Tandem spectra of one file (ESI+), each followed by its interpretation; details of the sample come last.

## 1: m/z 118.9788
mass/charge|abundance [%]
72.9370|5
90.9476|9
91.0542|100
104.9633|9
Unknown. RT 8.9 min.

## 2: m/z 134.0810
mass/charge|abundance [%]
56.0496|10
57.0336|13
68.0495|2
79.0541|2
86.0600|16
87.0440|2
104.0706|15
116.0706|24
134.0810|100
Not annotated. RT 10.5 min.

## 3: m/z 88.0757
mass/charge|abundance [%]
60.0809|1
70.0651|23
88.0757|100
Likely formula C4H9NO ([M+H]+, ion C4H10NO+). RT 10.8 min.
Structure candidates for C4H9NO [M+H]+, most likely first: Morpholine, C1COCCN1 0.11; 2-(1-Aziridinyl)ethanol, OCCN1CC1 0.06; not listed 0.83
Peak assignments: 60.0809 C3H10N+; 70.0651 C4H8N+; 88.0757 C4H10NO+ precursor

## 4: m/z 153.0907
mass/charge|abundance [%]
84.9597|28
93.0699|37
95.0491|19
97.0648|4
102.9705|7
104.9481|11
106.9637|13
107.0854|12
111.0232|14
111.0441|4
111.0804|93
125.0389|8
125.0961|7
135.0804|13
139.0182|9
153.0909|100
The ion is C9H13O2+. RT 9.5 min.
Peak assignments: 93.0699 C7H9+; 95.0491 C6H7O+; 97.0648 C6H9O+; 107.0854 C8H11+; 111.0441 C6H7O2+; 111.0804 C7H11O+; 125.0961 C8H13O+; 135.0804 C9H11O+; 153.0909 C9H13O2+ precursor

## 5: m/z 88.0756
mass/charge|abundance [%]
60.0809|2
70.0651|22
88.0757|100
Likely formula C4H9NO ([M+H]+, ion C4H10NO+). RT 11.7 min.
Structure candidates for C4H9NO [M+H]+, most likely first: 2-(1-Aziridinyl)ethanol, OCCN1CC1 0.34; (1-methylaziridin-2-yl)methanol, CN1CC1CO 0.09; 3-amino-2-methylprop-2-en-1-ol, CC(=CN)CO 0.09; not listed 0.48
Peak assignments: 60.0809 C3H10N+; 70.0651 C4H8N+; 88.0757 C4H10NO+ precursor

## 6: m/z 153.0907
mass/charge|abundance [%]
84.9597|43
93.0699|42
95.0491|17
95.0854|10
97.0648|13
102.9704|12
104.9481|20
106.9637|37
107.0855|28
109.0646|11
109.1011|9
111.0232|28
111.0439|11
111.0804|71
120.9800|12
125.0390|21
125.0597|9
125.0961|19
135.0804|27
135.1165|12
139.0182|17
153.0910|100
The ion is C9H13O2+. RT 10.1 min.
Peak assignments: 93.0699 C7H9+; 95.0491 C6H7O+; 95.0854 C7H11+; 97.0648 C6H9O+; 107.0855 C8H11+; 109.0646 C7H9O+; 109.1011 C8H13+; 111.0439 C6H7O2+; 111.0804 C7H11O+; 125.0597 C7H9O2+; 125.0961 C8H13O+; 135.0804 C9H11O+; 153.0910 C9H13O2+ precursor

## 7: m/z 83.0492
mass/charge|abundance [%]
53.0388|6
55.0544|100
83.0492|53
The ion is C5H7O+. RT 11.7 min.
Peak assignments: 53.0388 C4H5+; 55.0544 C4H7+; 83.0492 C5H7O+ precursor

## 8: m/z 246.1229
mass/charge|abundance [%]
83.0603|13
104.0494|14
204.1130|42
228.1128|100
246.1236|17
Putatively 4-Acetamidoantipyrine (C13H15N3O2, [M+H]+): n1(C)c(C)c(NC(C)=O)c(=O)n1-c1ccccc1. Belongs to Organoheterocyclic compounds / Azoles. RT 10.9 min.
Peak assignments: 83.0603 C4H7N2+; 104.0494 C7H6N+; 204.1130 C11H14N3O+; 228.1128 C13H14N3O+; 246.1236 C13H16N3O2+ precursor

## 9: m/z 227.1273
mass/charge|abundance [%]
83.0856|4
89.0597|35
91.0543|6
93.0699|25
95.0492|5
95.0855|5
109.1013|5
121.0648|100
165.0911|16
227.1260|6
Likely formula C12H18O4 ([M+H]+, ion C12H19O4+). RT 8.1 min.
Structure candidates for C12H18O4 [M+H]+, most likely first: 2-[2-(2-phenoxyethoxy)ethoxy]ethanol, OCCOCCOCCOc1ccccc1 0.43; not listed 0.57
Peak assignments: 83.0856 C6H11+; 89.0597 C4H9O2+; 91.0543 C7H7+; 93.0699 C7H9+; 95.0492 C6H7O+; 95.0855 C7H11+; 109.1013 C8H13+; 121.0648 C8H9O+; 165.0911 C10H13O2+; 227.1260 C12H19O4+ precursor

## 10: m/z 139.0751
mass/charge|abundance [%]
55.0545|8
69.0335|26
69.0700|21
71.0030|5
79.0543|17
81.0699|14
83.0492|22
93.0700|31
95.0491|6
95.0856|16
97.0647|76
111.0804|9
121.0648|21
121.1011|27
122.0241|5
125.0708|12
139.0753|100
The ion is C8H11O2+. RT 7.8 min.
Structure candidates for C8H10O2 [M+H]+, most likely first: 2-Acetyl-3,5-dimethylfuran, CC(=O)c1oc(C)cc1C 0.04; 3-Acetyl-2,5-dimethylfuran, CC(=O)c1cc(C)oc1C 0.04; 1-(4,5-dimethylfuran-2-yl)ethanone, CC(=O)c1cc(C)c(C)o1 0.04; [(E)-hex-2-en-4-ynyl] acetate, CC#CC=CCOC(C)=O 0.03; not listed 0.85
Peak assignments: 55.0545 C4H7+; 69.0335 C4H5O+; 69.0700 C5H9+; 79.0543 C6H7+; 81.0699 C6H9+; 83.0492 C5H7O+; 93.0700 C7H9+; 95.0491 C6H7O+; 95.0856 C7H11+; 97.0647 C6H9O+; 111.0804 C7H11O+; 121.0648 C8H9O+; 139.0753 C8H11O2+ precursor

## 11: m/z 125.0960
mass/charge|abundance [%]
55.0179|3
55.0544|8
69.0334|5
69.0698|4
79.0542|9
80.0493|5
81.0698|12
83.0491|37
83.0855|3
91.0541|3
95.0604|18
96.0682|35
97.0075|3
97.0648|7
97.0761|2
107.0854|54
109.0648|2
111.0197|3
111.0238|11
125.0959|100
The ion is C8H13O+. RT 9.8 min.
Peak assignments: 55.0179 C3H3O+; 55.0544 C4H7+; 69.0334 C4H5O+; 69.0698 C5H9+; 79.0542 C6H7+; 81.0698 C6H9+; 83.0491 C5H7O+; 83.0855 C6H11+; 91.0541 C7H7+; 97.0648 C6H9O+; 107.0854 C8H11+; 109.0648 C7H9O+; 125.0959 C8H13O+ precursor

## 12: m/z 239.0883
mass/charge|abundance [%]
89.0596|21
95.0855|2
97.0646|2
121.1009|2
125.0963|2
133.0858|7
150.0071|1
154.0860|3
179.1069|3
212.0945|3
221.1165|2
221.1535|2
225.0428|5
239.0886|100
The ion is C10H16NaO5+. This ion alone may not settle the call. RT 10.6 min.
Peak assignments: 89.0596 C4H9O2+; 95.0855 C7H11+; 97.0646 C6H9O+; 121.1009 C9H13+; 125.0963 C8H13O+; 133.0858 C6H13O3+; 239.0886 C10H16NaO5+ precursor

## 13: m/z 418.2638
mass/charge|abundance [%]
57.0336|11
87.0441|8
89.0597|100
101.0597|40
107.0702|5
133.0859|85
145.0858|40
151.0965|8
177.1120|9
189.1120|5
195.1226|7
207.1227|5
Likely formula C17H36O10 ([M+NH4]+, ion C17H40NO10+). Likely class: Glycerolipids. RT 11.2 min.
Structure candidates for C17H36O10 [M+NH4]+, most likely first: OCCOCCOCCOCCOCCOCC(O)COCCOCCO (in silico) 0.08; OCCOCCOCCOCCOCC(O)COCCOCCOCCO (in silico) 0.07; not listed 0.85
Peak assignments: 57.0336 C3H5O+; 87.0441 C4H7O2+; 89.0597 C4H9O2+; 101.0597 C5H9O2+; 107.0702 C4H11O3+; 133.0859 C6H13O3+; 145.0858 C7H13O3+; 151.0965 C6H15O4+; 177.1120 C8H17O4+; 189.1120 C9H17O4+; 195.1226 C8H19O5+; 207.1227 C9H19O5+

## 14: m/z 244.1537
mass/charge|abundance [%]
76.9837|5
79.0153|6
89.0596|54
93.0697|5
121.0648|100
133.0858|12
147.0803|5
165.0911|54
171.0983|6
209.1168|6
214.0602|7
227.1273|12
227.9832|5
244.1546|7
The ion is C12H22NO4+. Likely class: Phenol ethers. RT 11.5 min.
Peak assignments: 89.0596 C4H9O2+; 93.0697 C7H9+; 121.0648 C8H9O+; 133.0858 C6H13O3+; 147.0803 C10H11O+; 165.0911 C10H13O2+; 209.1168 C12H17O3+; 227.1273 C12H19O4+; 244.1546 C12H22NO4+ precursor

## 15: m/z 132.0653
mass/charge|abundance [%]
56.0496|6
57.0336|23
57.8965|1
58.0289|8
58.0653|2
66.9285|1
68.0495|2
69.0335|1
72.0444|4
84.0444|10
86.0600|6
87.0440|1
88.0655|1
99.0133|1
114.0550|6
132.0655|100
The ion is C5H10NO3+. RT 9.0 min.
Peak assignments: 56.0496 C3H6N+; 57.0336 C3H5O+; 58.0289 C2H4NO+; 58.0653 C3H8N+; 68.0495 C4H6N+; 69.0335 C4H5O+; 72.0444 C3H6NO+; 84.0444 C4H6NO+; 86.0600 C4H8NO+; 87.0440 C4H7O2+; 114.0550 C5H8NO2+; 132.0655 C5H10NO3+ precursor

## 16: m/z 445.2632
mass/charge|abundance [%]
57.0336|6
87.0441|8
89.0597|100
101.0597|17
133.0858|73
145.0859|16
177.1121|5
Likely formula C19H40O11 ([M+H]+, ion C19H41O11+). Likely class: Glycerolipids. RT 11.7 min.
Peak assignments: 57.0336 C3H5O+; 87.0441 C4H7O2+; 89.0597 C4H9O2+; 101.0597 C5H9O2+; 133.0858 C6H13O3+; 145.0859 C7H13O3+; 177.1121 C8H17O4+

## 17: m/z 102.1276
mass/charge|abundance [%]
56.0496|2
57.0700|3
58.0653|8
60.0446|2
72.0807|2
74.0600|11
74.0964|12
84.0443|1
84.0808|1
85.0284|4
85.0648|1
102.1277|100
The ion is C6H16N+. Likely class: Organonitrogen compounds. May be an in-source fragment. RT 9.5 min.
Peak assignments: 57.0700 C4H9+; 58.0653 C3H8N+; 72.0807 C4H10N+; 74.0964 C4H12N+; 102.1277 C6H16N+ precursor

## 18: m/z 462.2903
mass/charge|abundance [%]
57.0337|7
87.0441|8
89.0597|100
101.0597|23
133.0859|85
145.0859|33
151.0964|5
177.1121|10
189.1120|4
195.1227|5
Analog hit: undecaethylene glycol | OCCOCCOCCOCCOCCOCCOCCOCCOCCOCCOCCO | [M+NH4]+ | delta -58.0419 | -C3H6O. Likely C19H40O11, observed as [M+NH4]+. The formula is firmer than the structure. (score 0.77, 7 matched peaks). RT 11.6 min.
Peak assignments: 87.0441 C4H7O2+; 89.0597 C4H9O2+; 133.0859 C6H13O3+; 177.1121 C8H17O4+

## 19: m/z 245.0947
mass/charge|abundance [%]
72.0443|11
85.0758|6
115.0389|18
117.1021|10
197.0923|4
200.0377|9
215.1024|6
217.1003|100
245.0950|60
Ion formula probably C10H17N2O3S+. RT 9.2 min.
Peak assignments: 72.0443 C3H6NO+; 85.0758 C4H9N2+; 115.0389 C5H7O3+; 117.1021 C5H13N2O+; 197.0923 C9H13N2O3+; 200.0377 C8H10NO3S+; 217.1003 C9H17N2O2S+; 245.0950 C10H17N2O3S+ precursor

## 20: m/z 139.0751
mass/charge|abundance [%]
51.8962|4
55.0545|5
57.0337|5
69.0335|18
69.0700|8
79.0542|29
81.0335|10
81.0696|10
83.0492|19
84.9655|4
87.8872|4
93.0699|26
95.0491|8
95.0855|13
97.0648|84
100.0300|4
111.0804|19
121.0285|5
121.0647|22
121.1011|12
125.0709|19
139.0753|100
Likely formula C8H10O2 ([M+H]+, ion C8H11O2+). RT 9.1 min.
Peak assignments: 55.0545 C4H7+; 57.0337 C3H5O+; 69.0335 C4H5O+; 69.0700 C5H9+; 79.0542 C6H7+; 81.0335 C5H5O+; 81.0696 C6H9+; 83.0492 C5H7O+; 93.0699 C7H9+; 95.0491 C6H7O+; 95.0855 C7H11+; 97.0648 C6H9O+; 111.0804 C7H11O+; 121.0647 C8H9O+; 139.0753 C8H11O2+ precursor

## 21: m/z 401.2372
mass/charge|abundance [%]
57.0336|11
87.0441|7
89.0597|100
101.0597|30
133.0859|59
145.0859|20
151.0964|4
Likely formula C17H36O10 ([M+H]+, ion C17H37O10+). RT 11.2 min.
Structure candidates for C17H36O10 [M+H]+, most likely first: OCCOCCOCCOCCOCC(O)COCCOCCOCCO (in silico) 0.08; OCCOCCOCCOCCOCC(CO)OCCOCCOCCO (in silico) 0.03; not listed 0.89
Peak assignments: 57.0336 C3H5O+; 87.0441 C4H7O2+; 89.0597 C4H9O2+; 101.0597 C5H9O2+; 133.0859 C6H13O3+; 145.0859 C7H13O3+; 151.0964 C6H15O4+

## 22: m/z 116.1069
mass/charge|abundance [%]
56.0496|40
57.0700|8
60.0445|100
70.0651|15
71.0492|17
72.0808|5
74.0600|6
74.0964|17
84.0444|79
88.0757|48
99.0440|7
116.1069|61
The ion is C6H14NO+. RT 11.0 min.
Peak assignments: 56.0496 C3H6N+; 57.0700 C4H9+; 60.0445 C2H6NO+; 70.0651 C4H8N+; 71.0492 C4H7O+; 72.0808 C4H10N+; 74.0600 C3H8NO+; 74.0964 C4H12N+; 88.0757 C4H10NO+; 116.1069 C6H14NO+ precursor

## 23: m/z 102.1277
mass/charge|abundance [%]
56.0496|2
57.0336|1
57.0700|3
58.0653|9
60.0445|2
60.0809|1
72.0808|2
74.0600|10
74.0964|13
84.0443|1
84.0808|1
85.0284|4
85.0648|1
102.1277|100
The ion is C6H16N+. Likely class: Organonitrogen compounds. May be an in-source fragment. RT 10.2 min.
Peak assignments: 57.0700 C4H9+; 58.0653 C3H8N+; 60.0809 C3H10N+; 72.0808 C4H10N+; 74.0964 C4H12N+; 102.1277 C6H16N+ precursor

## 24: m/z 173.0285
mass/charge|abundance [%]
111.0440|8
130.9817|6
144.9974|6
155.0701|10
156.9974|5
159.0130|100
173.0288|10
No confident match or formula. RT 11.2 min.

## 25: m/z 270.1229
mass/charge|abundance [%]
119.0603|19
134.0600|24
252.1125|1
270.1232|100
Likely formula C15H15N3O2 ([M+H]+, ion C15H16N3O2+). RT 7.7 min.
Peak assignments: 119.0603 C7H7N2+; 134.0600 C8H8NO+; 252.1125 C15H14N3O+; 270.1232 C15H16N3O2+ precursor

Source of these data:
Acquired on: Q Exactive HF
Extract: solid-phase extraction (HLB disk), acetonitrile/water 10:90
Method: LC-HRMS Q Exactive HF, positive mode
Material: river surface water
Setting: river, Luxembourg monitoring
Data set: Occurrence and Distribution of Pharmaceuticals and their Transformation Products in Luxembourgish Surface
